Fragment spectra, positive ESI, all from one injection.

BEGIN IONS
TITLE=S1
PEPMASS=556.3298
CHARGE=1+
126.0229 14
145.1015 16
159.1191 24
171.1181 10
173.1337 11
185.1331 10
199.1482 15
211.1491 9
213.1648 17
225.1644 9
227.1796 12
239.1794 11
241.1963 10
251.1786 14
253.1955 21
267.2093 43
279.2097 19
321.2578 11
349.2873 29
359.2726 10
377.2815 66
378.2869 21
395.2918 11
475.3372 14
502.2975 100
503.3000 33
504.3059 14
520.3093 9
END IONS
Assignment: Ion formula C29H50NO7S+; adduct and structure open. Likely class: Steroids and steroid derivatives. RT = 4.8 min.
Peak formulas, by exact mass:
- 126.0229: C2H8NO3S+
- 145.1015: C11H13+
- 159.1191: C9H19S+
- 171.1181: C13H15+
- 173.1337: C13H17+
- 185.1331: C14H17+
- 199.1482: C15H19+
- 211.1491: C16H19+
- 213.1648: C16H21+
- 225.1644: C17H21+
- 227.1796: C17H23+
- 239.1794: C18H23+
- 241.1963: C18H25+
- 251.1786: C19H23+
- 253.1955: C19H25+
- 267.2093: C20H27+
- 279.2097: C21H27+
- 349.2873: C26H37+
- 359.2726: C27H35+
- 377.2815: C27H37O+
- 395.2918: C27H39O2+
- 502.2975: C29H44NO4S+
- 520.3093: C29H46NO5S+

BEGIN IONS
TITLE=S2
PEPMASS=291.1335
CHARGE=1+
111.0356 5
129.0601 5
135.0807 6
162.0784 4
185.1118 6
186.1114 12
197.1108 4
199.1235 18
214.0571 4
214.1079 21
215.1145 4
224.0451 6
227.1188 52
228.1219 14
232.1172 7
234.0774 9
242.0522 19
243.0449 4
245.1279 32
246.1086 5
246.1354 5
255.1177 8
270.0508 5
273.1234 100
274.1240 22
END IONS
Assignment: Ion C15H19N2O4+, likely [M+H]+ of C15H18N2O4; structure open. RT = 1.4 min.
Peak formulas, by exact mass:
- 135.0807: C9H11O+
- 186.1114: C9H16NO3+
- 199.1235: C13H15N2+
- 214.1079: C10H16NO4+
- 227.1188: C14H15N2O+
- 234.0774: C12H12NO4+
- 245.1279: C14H17N2O2+
- 273.1234: C15H17N2O3+

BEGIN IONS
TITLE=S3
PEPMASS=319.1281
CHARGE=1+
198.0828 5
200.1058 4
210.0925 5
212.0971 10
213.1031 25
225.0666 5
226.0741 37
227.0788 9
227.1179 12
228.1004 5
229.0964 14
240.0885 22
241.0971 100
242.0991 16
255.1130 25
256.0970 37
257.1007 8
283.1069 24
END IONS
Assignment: Ion C16H19N2O5+, likely [M+H]+ of C16H18N2O5; structure open. RT = 3.3 min.
Candidates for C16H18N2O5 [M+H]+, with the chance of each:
- C=CC1=C(C)C(O)(C=C2NC(=O)C(CCC(=O)O)=C2C)NC1=O: 0.10
- C=CC1=C(C)C(=O)NC1(O)C=C1NC(=O)C(CCC(=O)O)=C1C: 0.08
- C=CC1=C(C)C(=O)NC1=CC1(O)NC(=O)C(CCC(=O)O)=C1C: 0.05
- not listed: 0.77
Peak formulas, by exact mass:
- 200.1058: C13H14NO+
- 210.0925: C14H12NO+
- 213.1031: C13H13N2O+
- 225.0666: C13H9N2O2+
- 227.1179: C14H15N2O+
- 229.0964: C13H13N2O2+
- 240.0885: C11H14NO5+
- 241.0971: C14H13N2O2+
- 255.1130: C15H15N2O2+
- 256.0970: C15H14NO3+
- 283.1069: C16H15N2O3+

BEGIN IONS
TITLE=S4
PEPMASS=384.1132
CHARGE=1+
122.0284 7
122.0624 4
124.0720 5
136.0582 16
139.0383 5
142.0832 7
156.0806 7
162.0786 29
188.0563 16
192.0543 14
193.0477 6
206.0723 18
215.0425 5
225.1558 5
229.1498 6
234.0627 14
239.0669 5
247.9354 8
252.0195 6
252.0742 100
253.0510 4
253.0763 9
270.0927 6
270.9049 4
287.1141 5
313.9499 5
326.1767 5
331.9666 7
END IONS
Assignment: Tentative: S-N6-succinyladenosine (C14H17N5O8, [M+H]+), O=C(O)CC(Nc1ncnc2c1ncn2C1OC(CO)C(O)C1O)C(=O)O, or a close isomer. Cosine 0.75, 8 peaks. RT = 0.8 min.
Peak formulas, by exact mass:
- 162.0786: C7H8N5+
- 206.0723: C13H8N3+
- 252.0742: C9H10N5O4+

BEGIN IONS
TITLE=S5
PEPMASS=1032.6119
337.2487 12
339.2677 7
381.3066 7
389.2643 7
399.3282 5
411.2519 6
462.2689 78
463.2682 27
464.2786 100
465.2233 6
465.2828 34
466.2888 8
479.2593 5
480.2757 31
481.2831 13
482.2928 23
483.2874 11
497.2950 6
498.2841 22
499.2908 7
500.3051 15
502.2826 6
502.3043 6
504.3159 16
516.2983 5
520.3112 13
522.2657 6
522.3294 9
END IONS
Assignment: Not annotated. RT = 4.8 min

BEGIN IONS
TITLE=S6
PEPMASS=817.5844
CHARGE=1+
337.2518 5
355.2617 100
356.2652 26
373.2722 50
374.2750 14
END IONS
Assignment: Ion formula C48H81O10+; adduct and structure open. Likely class: Steroids and steroid derivatives. RT = 5.0 min.
Candidates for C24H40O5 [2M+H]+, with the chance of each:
- cholic acid, CC(CCC(=O)O)C1CCC2C3C(O)CC4CC(O)CCC4(C)C3CC(O)C12C: 0.30
- not listed: 0.70
Peak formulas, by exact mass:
- 337.2518: C24H33O+
- 355.2617: C24H35O2+
- 373.2722: C24H37O3+

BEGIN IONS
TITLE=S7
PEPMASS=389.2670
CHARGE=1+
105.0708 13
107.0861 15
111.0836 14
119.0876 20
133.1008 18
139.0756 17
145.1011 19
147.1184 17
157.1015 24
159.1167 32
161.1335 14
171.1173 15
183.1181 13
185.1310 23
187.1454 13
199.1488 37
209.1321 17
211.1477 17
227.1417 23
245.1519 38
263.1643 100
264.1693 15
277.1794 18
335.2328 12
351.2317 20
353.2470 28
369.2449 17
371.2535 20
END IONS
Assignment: Ion formula C24H37O4+; adduct and structure open. RT = 3.5 min.
Candidates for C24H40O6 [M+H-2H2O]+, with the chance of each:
- CC(CCC(=O)OO)C1CCC2C3C(O)CC4CC(O)CCC4(C)C3CC(O)C12C: 0.06
- 1beta-Hydroxycholic acid, CC(CCC(=O)O)C1CCC2C3C(O)CC4CC(O)CC(O)C4(C)C3CC(O)C12C: 0.05
- not listed: 0.89
Peak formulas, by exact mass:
- 105.0708: C8H9+
- 107.0861: C8H11+
- 133.1008: C10H13+
- 139.0756: C8H11O2+
- 145.1011: C11H13+
- 147.1184: C11H15+
- 157.1015: C12H13+
- 159.1167: C12H15+
- 161.1335: C12H17+
- 171.1173: C13H15+
- 183.1181: C14H15+
- 185.1310: C14H17+
- 199.1488: C15H19+
- 209.1321: C16H17+
- 211.1477: C16H19+
- 227.1417: C16H19O+
- 245.1519: C16H21O2+
- 263.1643: C16H23O3+
- 277.1794: C17H25O3+
- 353.2470: C24H33O2+

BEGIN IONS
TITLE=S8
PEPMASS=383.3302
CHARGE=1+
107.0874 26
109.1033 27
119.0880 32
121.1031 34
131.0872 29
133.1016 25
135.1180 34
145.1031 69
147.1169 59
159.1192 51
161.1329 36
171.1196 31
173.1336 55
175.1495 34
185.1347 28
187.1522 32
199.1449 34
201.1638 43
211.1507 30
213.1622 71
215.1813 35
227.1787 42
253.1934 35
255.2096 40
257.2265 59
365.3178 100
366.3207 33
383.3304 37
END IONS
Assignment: Ion formula C27H43O+; adduct and structure open. Likely class: Steroids and steroid derivatives. RT = 4.8 min.
Candidates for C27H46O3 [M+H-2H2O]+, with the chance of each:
- CC(C)=CCCC(C)C1CCC2C3C(O)CC4CC(O)CCC4(C)C3CC(O)C12C: 0.18
- not listed: 0.82
Peak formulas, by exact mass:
- 107.0874: C8H11+
- 131.0872: C10H11+
- 133.1016: C10H13+
- 135.1180: C10H15+
- 145.1031: C11H13+
- 147.1169: C11H15+
- 161.1329: C12H17+
- 173.1336: C13H17+
- 175.1495: C13H19+
- 185.1347: C14H17+
- 201.1638: C15H21+
- 211.1507: C16H19+
- 213.1622: C16H21+
- 215.1813: C16H23+
- 227.1787: C17H23+
- 253.1934: C19H25+
- 255.2096: C19H27+
- 257.2265: C19H29+
- 365.3178: C27H41+
- 383.3304: C27H43O+ precursor

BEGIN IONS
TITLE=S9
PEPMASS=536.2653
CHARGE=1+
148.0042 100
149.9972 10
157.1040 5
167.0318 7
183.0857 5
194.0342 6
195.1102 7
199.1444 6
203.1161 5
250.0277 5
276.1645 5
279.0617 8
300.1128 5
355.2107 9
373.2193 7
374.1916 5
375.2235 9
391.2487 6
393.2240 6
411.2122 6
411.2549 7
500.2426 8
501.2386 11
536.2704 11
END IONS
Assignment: Ion C26H43NNaO7S+, likely [M+Na]+ of C26H43NO7S; structure open. Likely class: Steroids and steroid derivatives. RT = 2.5 min.
Candidates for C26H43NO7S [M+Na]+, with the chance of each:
- 7-oxo-taurodeoxycholate, CC(CCC(=O)NCCS(=O)(=O)O)C1CCC2C3C(=O)CC4CC(O)CCC4(C)C3CC(O)C12C: 0.20
- CC(CCC(=O)NCCS(=O)(=O)O)C1CCC2C3C(=O)C(O)C4CC(O)CCC4(C)C3CCC12C (in silico): 0.03
- not listed: 0.77
Peak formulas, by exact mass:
- 149.9972: C5H5NNaOS+
- 157.1040: C9H17S+
- 167.0318: C6H8NaO4+
- 276.1645: C13H26NO3S+
- 300.1128: C10H22NO7S+
- 536.2704: C26H43NNaO7S+ precursor

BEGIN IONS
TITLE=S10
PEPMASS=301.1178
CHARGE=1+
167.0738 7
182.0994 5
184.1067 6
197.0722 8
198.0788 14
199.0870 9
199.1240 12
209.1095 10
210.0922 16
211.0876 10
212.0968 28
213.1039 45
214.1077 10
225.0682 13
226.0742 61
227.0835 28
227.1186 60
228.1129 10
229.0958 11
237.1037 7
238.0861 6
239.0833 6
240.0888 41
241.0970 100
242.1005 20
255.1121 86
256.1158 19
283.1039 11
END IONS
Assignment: Ion formula C16H17N2O4+; adduct and structure open. RT = 4.2 min.
Peak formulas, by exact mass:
- 197.0722: C12H9N2O+
- 199.0870: C12H11N2O+
- 199.1240: C13H15N2+
- 209.1095: C14H13N2+
- 210.0922: C14H12NO+
- 211.0876: C13H11N2O+
- 213.1039: C13H13N2O+
- 225.0682: C13H9N2O2+
- 227.0835: C13H11N2O2+
- 227.1186: C14H15N2O+
- 229.0958: C13H13N2O2+
- 237.1037: C15H13N2O+
- 238.0861: C15H12NO2+
- 239.0833: C14H11N2O2+
- 241.0970: C14H13N2O2+
- 255.1121: C15H15N2O2+

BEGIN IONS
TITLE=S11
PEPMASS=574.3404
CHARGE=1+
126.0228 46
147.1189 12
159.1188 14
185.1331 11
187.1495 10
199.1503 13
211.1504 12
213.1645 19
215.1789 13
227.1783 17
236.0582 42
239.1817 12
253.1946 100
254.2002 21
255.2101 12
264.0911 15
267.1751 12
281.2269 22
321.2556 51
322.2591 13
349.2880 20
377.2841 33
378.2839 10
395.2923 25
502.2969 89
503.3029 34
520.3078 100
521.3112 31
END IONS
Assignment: C29H51NO8S, [M+H]+, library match (level 2). SMILES CC(CCC(O)C(C)C(=O)NCCS(=O)(=O)O)C1CCC2C3C(O)CC4CC(O)CCC4(C)C3CC(O)C12C. RT = 4.4 min.
Peak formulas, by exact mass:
- 126.0228: C2H8NO3S+
- 159.1188: C12H15+
- 185.1331: C14H17+
- 187.1495: C14H19+
- 213.1645: C16H21+
- 215.1789: C16H23+
- 227.1783: C17H23+
- 253.1946: C19H25+
- 255.2101: C19H27+
- 264.0911: C10H18NO5S+
- 267.1751: C19H23O+
- 281.2269: C21H29+
- 349.2880: C26H37+
- 377.2841: C27H37O+
- 395.2923: C27H39O2+
- 520.3078: C29H46NO5S+

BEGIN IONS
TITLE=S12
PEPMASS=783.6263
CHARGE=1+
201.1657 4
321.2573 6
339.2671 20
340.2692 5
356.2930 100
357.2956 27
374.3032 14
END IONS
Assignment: Ion formula C48H83N2O6+; adduct and structure open. Likely class: Steroids and steroid derivatives. RT = 5.1 min.
Candidates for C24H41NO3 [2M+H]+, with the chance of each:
- CC(CCC(N)=O)C1CCC2C3CC(O)C4CC(O)CCC4(C)C3CCC12C (in silico): 0.17
- CC(CCC(N)=O)C1CCC2C3C(O)CC4CC(O)CCC4(C)C3CCC12C: 0.14
- not listed: 0.69
Peak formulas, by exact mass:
- 201.1657: C15H21+

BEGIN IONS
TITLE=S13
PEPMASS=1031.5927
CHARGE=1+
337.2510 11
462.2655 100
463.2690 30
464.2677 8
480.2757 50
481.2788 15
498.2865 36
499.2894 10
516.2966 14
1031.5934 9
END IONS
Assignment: Ion formula C52H91N2O14S2+; adduct and structure open. Likely class: Steroids and steroid derivatives. RT = 3.7 min

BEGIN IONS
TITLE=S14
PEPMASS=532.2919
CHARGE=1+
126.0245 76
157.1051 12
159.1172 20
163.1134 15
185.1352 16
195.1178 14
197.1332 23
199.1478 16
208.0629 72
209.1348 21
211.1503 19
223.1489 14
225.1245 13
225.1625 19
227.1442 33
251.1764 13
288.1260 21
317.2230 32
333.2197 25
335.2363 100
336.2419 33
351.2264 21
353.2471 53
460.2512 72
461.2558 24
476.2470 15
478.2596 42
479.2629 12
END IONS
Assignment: Ion C26H46NO8S+, likely [M+H]+ of C26H45NO8S; structure open. Likely class: Steroids and steroid derivatives. RT = 3.5 min.
Peak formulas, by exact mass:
- 157.1051: C9H17S+
- 159.1172: C12H15+
- 163.1134: C11H15O+
- 185.1352: C11H21S+
- 195.1178: C15H15+
- 197.1332: C15H17+
- 199.1478: C15H19+
- 223.1489: C17H19+
- 225.1625: C17H21+
- 227.1442: C16H19O+
- 333.2197: C24H29O+
- 335.2363: C24H31O+
- 353.2471: C24H33O2+
- 460.2512: C26H38NO4S+

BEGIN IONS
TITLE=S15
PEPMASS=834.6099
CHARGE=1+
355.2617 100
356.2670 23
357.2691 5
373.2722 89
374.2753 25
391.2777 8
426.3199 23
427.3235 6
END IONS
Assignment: Ion formula C48H84NO10+; adduct and structure open. Likely class: Steroids and steroid derivatives. RT = 5.0 min.
Peak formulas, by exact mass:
- 355.2617: C24H35O2+
- 373.2722: C24H37O3+

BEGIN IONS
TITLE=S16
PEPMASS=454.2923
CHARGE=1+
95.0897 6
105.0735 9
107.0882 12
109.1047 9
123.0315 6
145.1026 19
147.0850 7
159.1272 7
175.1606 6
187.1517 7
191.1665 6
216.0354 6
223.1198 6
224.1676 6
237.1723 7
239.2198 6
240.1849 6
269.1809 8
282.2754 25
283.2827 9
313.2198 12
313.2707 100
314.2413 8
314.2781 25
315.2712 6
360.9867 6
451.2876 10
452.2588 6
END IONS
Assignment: lysophosphatidylethanolamine; LPE 16:0; C21H44NO7P; [M+H]+. RT = 5.9 min.
Peak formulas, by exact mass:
- 145.1026: C11H13+

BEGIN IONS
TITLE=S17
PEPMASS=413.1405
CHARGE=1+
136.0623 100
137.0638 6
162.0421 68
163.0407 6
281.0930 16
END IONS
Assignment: [M+H]+, C15H20N6O8, CC(O)C(NC(=O)Nc1ncnc2c1ncn2C1OC(CO)C(O)C1O)C(=O)O, N6-Threonylcarbamoyladenosine [level 2]. (Nucleosides, nucleotides, and analogues > Purine nucleosides). RT = 2.3 min.
Peak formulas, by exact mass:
- 162.0421: C6H4N5O+
- 163.0407: C9H7O3+

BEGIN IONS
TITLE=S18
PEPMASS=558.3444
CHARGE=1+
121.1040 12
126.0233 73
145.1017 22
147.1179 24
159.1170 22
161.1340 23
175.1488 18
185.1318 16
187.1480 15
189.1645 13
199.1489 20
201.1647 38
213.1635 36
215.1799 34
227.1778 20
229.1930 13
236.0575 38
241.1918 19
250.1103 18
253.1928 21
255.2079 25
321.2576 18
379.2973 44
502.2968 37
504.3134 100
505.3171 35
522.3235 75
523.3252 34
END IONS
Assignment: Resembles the [M+H-H2O]+ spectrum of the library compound (CC(CCC(O)C(C)C(=O)NCCS(=O)(=O)O)C1CCC2C3C(O)CC4CC(O)CCC4(C)C3CC(O)C12C, m/z 556.3303); the precursor differs by +H2. That gives C29H52NO7S+. The formula is firmer than the structure. RT = 5.0 min.
Peak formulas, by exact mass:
- 126.0233: C2H8NO3S+
- 145.1017: C11H13+
- 147.1179: C11H15+
- 159.1170: C12H15+
- 161.1340: C12H17+
- 175.1488: C13H19+
- 185.1318: C14H17+
- 187.1480: C14H19+
- 189.1645: C14H21+
- 199.1489: C15H19+
- 201.1647: C15H21+
- 213.1635: C16H21+
- 215.1799: C16H23+
- 227.1778: C17H23+
- 379.2973: C27H39O+
- 504.3134: C29H46NO4S+
- 522.3235: C29H48NO5S+

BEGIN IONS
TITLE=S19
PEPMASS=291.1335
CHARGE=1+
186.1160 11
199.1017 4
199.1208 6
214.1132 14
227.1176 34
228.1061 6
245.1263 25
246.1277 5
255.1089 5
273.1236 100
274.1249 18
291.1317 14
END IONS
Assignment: Ion C15H19N2O4+, likely [M+H]+ of C15H18N2O4; structure open. RT = 2.7 min.
Peak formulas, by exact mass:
- 227.1176: C14H15N2O+
- 273.1236: C15H17N2O3+
- 291.1317: C15H19N2O4+ precursor

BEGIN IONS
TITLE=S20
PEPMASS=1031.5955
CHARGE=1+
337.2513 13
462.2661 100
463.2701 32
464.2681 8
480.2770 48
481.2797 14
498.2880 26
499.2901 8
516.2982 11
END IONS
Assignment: Ion formula C52H91N2O14S2+; adduct and structure open. Likely class: Steroids and steroid derivatives. RT = 4.3 min.
Candidates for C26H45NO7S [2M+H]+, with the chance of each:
- Taurocholic acid, CC(CCC(=O)NCCS(=O)(=O)O)C1CCC2C3C(O)CC4CC(O)CCC4(C)C3CC(O)C12C: 0.30
- CC1CC(O)CC2CC(O)C3C(CC(O)C4(C)C(C(C)CCC(=O)NCCS(=O)(=O)O)CCC34)C12: 0.03
- not listed: 0.67

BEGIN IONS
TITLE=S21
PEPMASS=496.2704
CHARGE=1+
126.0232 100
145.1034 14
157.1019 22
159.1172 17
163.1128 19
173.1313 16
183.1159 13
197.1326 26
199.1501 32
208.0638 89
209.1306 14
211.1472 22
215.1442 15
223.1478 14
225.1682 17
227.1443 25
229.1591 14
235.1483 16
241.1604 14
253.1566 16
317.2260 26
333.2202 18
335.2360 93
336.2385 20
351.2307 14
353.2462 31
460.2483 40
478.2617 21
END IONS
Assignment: Ion formula C26H42NO6S+; adduct and structure open. Likely class: Steroids and steroid derivatives. RT = 3.0 min.
Peak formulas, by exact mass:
- 126.0232: C2H8NO3S+
- 145.1034: C8H17S+
- 157.1019: C12H13+
- 159.1172: C12H15+
- 163.1128: C11H15O+
- 173.1313: C13H17+
- 183.1159: C14H15+
- 197.1326: C15H17+
- 208.0638: C7H14NO4S+
- 211.1472: C16H19+
- 215.1442: C15H19O+
- 223.1478: C17H19+
- 225.1682: C14H25S+
- 227.1443: C16H19O+
- 229.1591: C16H21O+
- 235.1483: C18H19+
- 317.2260: C24H29+
- 333.2202: C24H29O+
- 335.2360: C24H31O+
- 351.2307: C24H31O2+
- 353.2462: C24H33O2+
- 460.2483: C26H38NO4S+
- 478.2617: C26H40NO5S+

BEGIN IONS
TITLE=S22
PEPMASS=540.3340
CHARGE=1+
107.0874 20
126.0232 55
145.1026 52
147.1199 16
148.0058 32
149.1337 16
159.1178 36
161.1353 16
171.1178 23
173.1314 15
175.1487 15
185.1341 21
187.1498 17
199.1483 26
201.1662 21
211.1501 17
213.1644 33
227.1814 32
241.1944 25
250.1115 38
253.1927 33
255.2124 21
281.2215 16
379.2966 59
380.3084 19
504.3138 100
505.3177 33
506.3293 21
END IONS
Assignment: Ion formula C29H50NO6S+; adduct and structure open. Likely class: Steroids and steroid derivatives. RT = 4.9 min.
Candidates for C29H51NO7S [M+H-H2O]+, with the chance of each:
- CC(CCCC(C)C1CCC2C3C(O)CC4CC(O)CCC4(C)C3CC(O)C12C)C(=O)NCCS(=O)(=O)O: 0.26
- not listed: 0.74
Peak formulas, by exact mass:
- 126.0232: C2H8NO3S+
- 145.1026: C11H13+
- 147.1199: C8H19S+
- 148.0058: C4H6NO3S+
- 149.1337: C11H17+
- 159.1178: C12H15+
- 161.1353: C9H21S+
- 171.1178: C13H15+
- 173.1314: C13H17+
- 175.1487: C13H19+
- 185.1341: C14H17+
- 187.1498: C14H19+
- 199.1483: C15H19+
- 213.1644: C16H21+
- 241.1944: C18H25+
- 250.1115: C10H20NO4S+
- 379.2966: C27H39O+
- 504.3138: C29H46NO4S+

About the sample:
Source given for the study: animalia
Acquired on: maXis
Preparation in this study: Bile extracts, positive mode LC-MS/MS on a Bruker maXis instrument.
Material: bile
Method: positive mode LC-MS/MS, maXis
Data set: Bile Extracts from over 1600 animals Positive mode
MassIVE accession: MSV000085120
